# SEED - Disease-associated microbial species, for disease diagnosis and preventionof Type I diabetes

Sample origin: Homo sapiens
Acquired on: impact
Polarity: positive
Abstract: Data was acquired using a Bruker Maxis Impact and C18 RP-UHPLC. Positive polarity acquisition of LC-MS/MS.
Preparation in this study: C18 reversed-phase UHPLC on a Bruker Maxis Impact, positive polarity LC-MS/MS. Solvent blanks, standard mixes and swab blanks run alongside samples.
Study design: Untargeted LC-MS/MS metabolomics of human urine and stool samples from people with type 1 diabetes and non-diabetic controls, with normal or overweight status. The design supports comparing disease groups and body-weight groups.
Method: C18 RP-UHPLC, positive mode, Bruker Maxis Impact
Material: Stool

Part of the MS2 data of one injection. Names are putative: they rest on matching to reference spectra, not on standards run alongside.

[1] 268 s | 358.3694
peak 83.0841 / 1
peak 105.0352 / 1
peak 126.0910 / 1
peak 133.0635 / 1
peak 138.0917 / 1
peak 159.1194 / 1
peak 168.1020 / 1
peak 180.1031 / 3
peak 184.2060 / 2 <C12H26N+>
peak 200.2014 / 1 <C12H26NO+>
peak 202.2183 / 11 <C12H28NO+>
peak 203.2231 / 1
peak 221.0340 / 1
peak 258.0671 / 1
peak 275.1209 / 1
peak 358.3691 / 100 <C22H48NO2+ (precursor)>
Call: Composition C22H48NO2+; not identified further. (p = 0.99).
Candidates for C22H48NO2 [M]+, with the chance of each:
- 0.12 C[N+](C)(CCCCCCCCCCO)CCCCCCCCCCO (in silico)
- 0.04 CCCCCCCCC(O)C[N+](C)(C)CC(O)CCCCCCCC (in silico)
- 0.84 none of these

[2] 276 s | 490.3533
peak 121.0657 / 5 <C8H9O+>
peak 147.0818 / 3
peak 147.1177 / 3
peak 156.1032 / 2
peak 159.1189 / 2
peak 161.0978 / 5 <C11H13O+>
peak 161.1335 / 14 <C12H17+>
peak 164.1084 / 3
peak 165.0923 / 7 <C10H13O2+>
peak 178.1244 / 5 <C11H16NO+>
peak 215.1810 / 2
peak 255.2131 / 15 <C19H27+>
peak 256.2151 / 3
peak 273.2224 / 46 <C19H29O+>
peak 274.2265 / 9
peak 383.2960 / 29 <C26H39O2+>
peak 384.2991 / 7
peak 401.3072 / 4
peak 412.3221 / 32 <C27H42NO2+>
peak 413.3250 / 10
peak 430.3326 / 100 <C27H44NO3+>
peak 431.3364 / 29
peak 432.3416 / 4
peak 443.2323 / 3
peak 472.3427 / 16 <C29H46NO4+>
peak 473.3461 / 6
peak 487.3620 / 2
peak 490.3534 / 51 <C29H48NO5+ (precursor)>
Call: Likely formula C29H47NO5 ([M+H]+, ion C29H48NO5+). Class: Steroids and steroid derivatives. (p = 0.94).
Candidates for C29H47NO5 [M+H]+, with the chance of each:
- 0.15 CC(=O)OC1CC(CO)CNC12OC1CC3C4CCC5CC(O)CCC5(C)C4CCC3(C)C1C2C (in silico)
- 0.03 CC(=O)OC1CCC2(C)C(CCC3C2CCC2(C)C3CC3OC4(NCC(CO)CC4O)C(C)C32)C1 (in silico)
- 0.82 none of these

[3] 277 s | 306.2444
peak 69.0706 / 1 <C5H9+>
peak 80.0502 / 22 <C5H6N+>
peak 81.0537 / 1
peak 83.0862 / 1 <C6H11+>
peak 93.0696 / 1
peak 97.0655 / 1
peak 97.1021 / 1
peak 135.1170 / 1
peak 306.2443 / 100 <C19H32NO2+ (precursor)>
Call: Composition C19H32NO2+; not identified further. (p = 1.00)

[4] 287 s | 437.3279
peak 95.0863 / 30 <C7H11+>
peak 107.0862 / 22 <C8H11+>
peak 133.1028 / 20 <C10H13+>
peak 135.1185 / 19 <C10H15+>
peak 145.1029 / 40 <C11H13+>
peak 147.1178 / 23 <C11H15+>
peak 157.1032 / 21 <C12H13+>
peak 159.1177 / 31 <C12H15+>
peak 161.1340 / 20 <C12H17+>
peak 197.1335 / 26 <C15H17+>
peak 213.1654 / 100 <C16H21+>
peak 214.1683 / 20
peak 231.1765 / 47 <C16H23O+>
peak 239.1803 / 41 <C18H23+>
peak 241.1963 / 25
peak 251.1821 / 20
peak 253.1967 / 25
peak 257.1910 / 24
peak 297.2230 / 20
peak 347.2762 / 27
peak 365.2860 / 96 <C26H37O+>
peak 366.2917 / 30
peak 383.2976 / 93 <C26H39O2+>
peak 384.3015 / 25
peak 401.3058 / 38 <C26H41O3+>
peak 435.1660 / 20
peak 435.2357 / 65
peak 435.2684 / 43
Call: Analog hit: a known compound | CC(CCC(O)CCO)C1CCC2C3C(O)CC4CC(O)CCC4(C)C3CC(O)C12C | [M+H-H2O]+ | delta +15.9949 | +O. Ion formula C26H45O5+. The formula is firmer than the structure.

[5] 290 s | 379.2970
peak 81.0707 / 17 <C6H9+>
peak 109.1011 / 17 <C8H13+>
peak 123.1175 / 14 <C9H15+>
peak 129.0712 / 13 <C10H9+>
peak 135.0815 / 13 <C9H11O+>
peak 147.0814 / 46 <C10H11O+>
peak 151.0764 / 32 <C9H11O2+>
peak 157.1020 / 14 <C12H13+>
peak 161.0971 / 26 <C11H13O+>
peak 163.0769 / 45 <C10H11O2+>
peak 171.1182 / 17 <C13H15+>
peak 175.0761 / 37 <C11H11O2+>
peak 175.1129 / 30 <C12H15O+>
peak 185.0973 / 16 <C13H13O+>
peak 189.0930 / 20 <C12H13O2+>
peak 189.1293 / 14 <C13H17O+>
peak 199.1133 / 13 <C14H15O+>
peak 203.1084 / 22 <C13H15O2+>
peak 227.1814 / 21
peak 245.1911 / 41 <C17H25O+>
peak 255.1766 / 21
peak 273.1862 / 44
peak 290.2119 / 16 <C18H28NO2+>
peak 344.2599 / 93 <C22H34NO2+>
peak 345.2621 / 19
peak 361.2868 / 100 <C22H37N2O2+>
peak 362.2872 / 19
peak 379.2967 / 18 <C22H39N2O3+ (precursor)>
Call: Ion formula probably C22H39N2O3+. (p = 0.54)

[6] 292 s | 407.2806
peak 145.1014 / 27 <C11H13+>
peak 147.1180 / 17 <C11H15+>
peak 157.1015 / 17 <C12H13+>
peak 159.1185 / 21 <C12H15+>
peak 161.1328 / 12 <C12H17+>
peak 171.1179 / 18 <C13H15+>
peak 183.1186 / 12 <C14H15+>
peak 185.1320 / 14
peak 197.1340 / 35 <C15H17+>
peak 199.1495 / 26 <C15H19+>
peak 209.1241 / 14
peak 213.1653 / 38 <C16H21+>
peak 225.1652 / 13
peak 227.1423 / 12
peak 231.1758 / 12 <C16H23O+>
peak 243.1394 / 86
peak 245.1538 / 15 <C16H21O2+>
peak 307.2427 / 65 <C23H31+>
peak 308.2473 / 12
peak 323.2380 / 12
peak 325.2533 / 12 <C23H33O+>
peak 335.2398 / 43 <C24H31O+>
peak 351.2330 / 18
peak 353.2488 / 100 <C24H33O2+>
peak 354.2533 / 21
peak 369.2437 / 23
peak 371.2602 / 37 <C24H35O3+>
peak 405.2267 / 18
Call: Level 3: C24H38O5 | [M+H]+ | 3-alpha-7-beta-12-keto or isomer | CC(CCC(=O)O)C1CCC2C3C(O)CC4CC(O)CCC4(C)C3CC(=O)C12C. Belongs to Lipids and lipid-like molecules > Steroids and steroid derivatives.

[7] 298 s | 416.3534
peak 107.0846 / 2
peak 109.1024 / 2
peak 114.0910 / 2 <C6H12NO+>
peak 119.0875 / 2
peak 121.1014 / 1
peak 124.1136 / 1 <C8H14N+>
peak 126.1300 / 2
peak 133.1021 / 2
peak 145.1012 / 3 <C11H13+>
peak 147.1181 / 4 <C11H15+>
peak 151.1139 / 2
peak 159.1178 / 3 <C12H15+>
peak 161.1331 / 19 <C12H17+>
peak 162.1367 / 2
peak 163.1128 / 2
peak 184.1199 / 1
peak 215.1796 / 1
peak 216.1060 / 2
peak 230.1221 / 4
peak 255.2117 / 13 <C19H27+>
peak 256.2173 / 4
peak 273.2226 / 18 <C19H29O+>
peak 274.2272 / 4
peak 295.1488 / 2
peak 398.3428 / 15 <C27H44NO+>
peak 399.3451 / 6
peak 414.3402 / 2
peak 416.3532 / 100 <C27H46NO2+ (precursor)>
Call: Formula C27H45NO2, ion [M+H]+. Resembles Tomatidine (CC1CCC2(NC1)OC1CC3C4CCC5CC(O)CCC5(C)C4CCC3(C)C1C2C) but not peak for peak; possibly an isomer. Class: Lipids and lipid-like molecules / Steroids and steroid derivatives.

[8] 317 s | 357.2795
peak 81.0721 / 30
peak 93.0704 / 39 <C7H9+>
peak 95.0867 / 41 <C7H11+>
peak 105.0720 / 27
peak 107.0862 / 70 <C8H11+>
peak 119.0856 / 48 <C9H11+>
peak 121.1000 / 24
peak 131.0854 / 24 <C10H11+>
peak 133.1023 / 39 <C10H13+>
peak 135.1168 / 90 <C10H15+>
peak 145.1031 / 53 <C11H13+>
peak 147.1178 / 62 <C11H15+>
peak 148.1209 / 24
peak 149.1327 / 32 <C11H17+>
peak 157.1027 / 30 <C12H13+>
peak 159.1167 / 100 <C12H15+>
peak 161.1339 / 86 <C12H17+>
peak 173.1323 / 27
peak 175.1481 / 37 <C13H19+>
peak 180.1061 / 34
peak 186.2214 / 32
peak 187.1495 / 36 <C14H19+>
peak 215.1805 / 27 <C16H23+>
peak 218.2125 / 29
peak 229.1604 / 24 <C16H21O+>
peak 229.1960 / 26 <C17H25+>
peak 355.2648 / 57
peak 357.2807 / 45 <C24H37O2+ (precursor)>
Call: Composition C24H37O2+; not identified further. Class: Steroids and steroid derivatives. (p = 0.98)

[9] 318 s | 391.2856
peak 95.0865 / 12 <C7H11+>
peak 105.0705 / 12 <C8H9+>
peak 107.0867 / 28 <C8H11+>
peak 109.1012 / 11 <C8H13+>
peak 119.0864 / 17 <C9H11+>
peak 121.1008 / 20 <C9H13+>
peak 133.1017 / 21 <C10H13+>
peak 135.1174 / 15 <C10H15+>
peak 145.1024 / 23 <C11H13+>
peak 147.1180 / 34 <C11H15+>
peak 149.1335 / 16 <C11H17+>
peak 157.1033 / 12 <C12H13+>
peak 159.1197 / 20
peak 161.1336 / 27 <C12H17+>
peak 187.1497 / 13 <C14H19+>
peak 199.1499 / 18 <C15H19+>
peak 201.1656 / 33 <C15H21+>
peak 213.1652 / 25 <C16H21+>
peak 215.1799 / 100 <C16H23+>
peak 216.1834 / 17
peak 225.1632 / 11
peak 309.2589 / 28 <C23H33+>
peak 327.2696 / 76 <C23H35O+>
peak 328.2713 / 16
peak 337.2544 / 24 <C24H33O+>
peak 355.2649 / 40 <C24H35O2+>
peak 356.2678 / 11
peak 373.2765 / 19 <C24H37O3+>
Call: Putatively 12-Ketolithocholic acid (C24H38O4, [M+H]+): CC(CCC(=O)O)C1CCC2C3CCC4CC(O)CCC4(C)C3CC(=O)C12C Isomers are not excluded. Class: Lipids and lipid-like molecules / Steroids and steroid derivatives.

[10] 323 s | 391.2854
peak 107.0861 / 21 <C8H11+>
peak 109.1017 / 14 <C8H13+>
peak 119.0862 / 20 <C9H11+>
peak 121.1017 / 18 <C9H13+>
peak 133.1018 / 31 <C10H13+>
peak 135.1176 / 18 <C10H15+>
peak 145.1021 / 28 <C11H13+>
peak 147.1179 / 55 <C11H15+>
peak 149.1330 / 18 <C11H17+>
peak 159.1180 / 26 <C12H15+>
peak 161.1337 / 56 <C12H17+>
peak 185.1331 / 14 <C14H17+>
peak 187.1492 / 19 <C14H19+>
peak 199.1495 / 29 <C15H19+>
peak 201.1651 / 33 <C15H21+>
peak 213.1645 / 27 <C16H21+>
peak 215.1807 / 47 <C16H23+>
peak 227.1814 / 15 <C17H23+>
peak 245.1550 / 13 <C16H21O2+>
peak 309.2593 / 63 <C23H33+>
peak 310.2631 / 15
peak 319.2434 / 18 <C24H31+>
peak 327.2699 / 80 <C23H35O+>
peak 328.2715 / 15
peak 337.2535 / 46 <C24H33O+>
peak 355.2643 / 100 <C24H35O2+>
peak 356.2677 / 22
peak 373.2747 / 23 <C24H37O3+>
Call: [M+H]+, C24H38O4, CC12CCC(O)CC1CCC1C2CC(=O)C2(C)C(C(C)CCC(=O)O)CCC12, 12-Ketolithocholic acid [level 2]. Class: Lipids and lipid-like molecules / Steroids and steroid derivatives.

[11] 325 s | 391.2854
peak 105.0704 / 14 <C8H9+>
peak 107.0861 / 23 <C8H11+>
peak 109.1017 / 14 <C8H13+>
peak 119.0862 / 18 <C9H11+>
peak 121.1018 / 19 <C9H13+>
peak 133.1019 / 27 <C10H13+>
peak 135.1179 / 20 <C10H15+>
peak 145.1020 / 27 <C11H13+>
peak 147.1180 / 56 <C11H15+>
peak 149.1338 / 21 <C11H17+>
peak 159.1183 / 28 <C12H15+>
peak 161.1335 / 53 <C12H17+>
peak 173.1337 / 14 <C13H17+>
peak 175.1489 / 16 <C13H19+>
peak 187.1491 / 19 <C14H19+>
peak 199.1492 / 33 <C15H19+>
peak 201.1650 / 36 <C15H21+>
peak 213.1654 / 28 <C16H21+>
peak 215.1805 / 54 <C16H23+>
peak 309.2593 / 66 <C23H33+>
peak 310.2625 / 16
peak 319.2433 / 16 <C24H31+>
peak 327.2697 / 76 <C23H35O+>
peak 328.2727 / 17
peak 337.2536 / 47 <C24H33O+>
peak 355.2645 / 100 <C24H35O2+>
peak 356.2678 / 24
peak 373.2747 / 24 <C24H37O3+>
Call: Putatively 12-Ketolithocholic acid (C24H38O4, [M+H]+): CC(CCC(=O)O)C1CCC2C3CCC4CC(O)CCC4(C)C3CC(=O)C12C A positional isomer or stereoisomer could give the same spectrum. (Steroids and steroid derivatives)

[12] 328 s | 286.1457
peak 112.0770 / 2 <C6H10NO+ (piece *C(=O)N1CCCCC1)>
peak 115.0545 / 18 <C9H7+>
peak 131.0509 / 5
peak 135.0450 / 37 <C8H7O2+>
peak 136.0474 / 3
peak 143.0501 / 22 <C10H7O+>
peak 144.0530 / 2
peak 151.1007 / 4
peak 159.0448 / 5 <C10H7O2+>
peak 171.0453 / 20 <C11H7O2+>
peak 173.0612 / 11 <C11H9O2+ (piece *C=CC=Cc1ccc2c(c1)OCO2)>
peak 201.0556 / 100 <C12H9O3+ (piece *C(=O)C=CC=Cc1ccc2c(c1)OCO2)>
peak 202.0592 / 11
peak 286.1454 / 13 <C17H20NO3+ (precursor)>
Call: Neutral formula C17H19NO3 ([M+H]+); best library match Piperine, SMILES O=C(C=CC=Cc1ccc2c(c1)OCO2)N1CCCCC1. Stereochemistry is not determined. (Alkaloids and derivatives)
